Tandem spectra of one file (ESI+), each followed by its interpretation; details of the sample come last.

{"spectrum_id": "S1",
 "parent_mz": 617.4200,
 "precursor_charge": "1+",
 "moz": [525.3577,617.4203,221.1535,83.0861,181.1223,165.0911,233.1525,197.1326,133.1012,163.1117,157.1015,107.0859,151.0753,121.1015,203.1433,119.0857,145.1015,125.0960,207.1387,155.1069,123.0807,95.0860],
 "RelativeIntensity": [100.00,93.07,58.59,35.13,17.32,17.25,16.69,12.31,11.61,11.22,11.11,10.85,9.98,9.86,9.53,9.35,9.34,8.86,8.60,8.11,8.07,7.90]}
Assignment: C40H57O5+; most likely C40H56O5 as [M+H]+. No structure assigned. Likely class: Prenol lipids. Elutes at 7.0 min.
Annotated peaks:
- m/z 617.4203 C40H57O5+ precursor
- m/z 525.3577 C33H49O5+ (C7H8 lost)
- m/z 221.1535 C14H21O2+
- m/z 207.1387 C13H19O2+
- m/z 203.1433 C14H19O+
- m/z 197.1326 C15H17+
- m/z 181.1223 C11H17O2+
- m/z 165.0911 C10H13O2+
- m/z 163.1117 C11H15O+
- m/z 157.1015 C12H13+
- m/z 155.1069 C9H15O2+
- m/z 151.0753 C9H11O2+
- m/z 145.1015 C11H13+
- m/z 133.1012 C10H13+
- m/z 125.0960 C8H13O+
- m/z 123.0807 C8H11O+
- m/z 121.1015 C9H13+
- m/z 119.0857 C9H11+
- m/z 107.0859 C8H11+
- m/z 95.0860 C7H11+
- m/z 83.0861 C6H11+

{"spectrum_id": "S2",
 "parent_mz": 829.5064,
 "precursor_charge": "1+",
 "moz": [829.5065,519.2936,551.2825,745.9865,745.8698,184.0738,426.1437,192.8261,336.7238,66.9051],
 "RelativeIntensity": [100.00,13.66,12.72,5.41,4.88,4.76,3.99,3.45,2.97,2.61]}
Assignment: Unassigned. Elutes at 7.1 min.

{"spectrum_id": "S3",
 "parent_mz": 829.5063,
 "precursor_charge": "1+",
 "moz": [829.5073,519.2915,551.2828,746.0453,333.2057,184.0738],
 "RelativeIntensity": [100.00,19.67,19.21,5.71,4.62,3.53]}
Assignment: No confident match or formula. Elutes at 7.1 min.

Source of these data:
Study organism: Viridiplantae
MS platform: Orbitrap Fusion
Setting: botanical garden, adult live plants
Project: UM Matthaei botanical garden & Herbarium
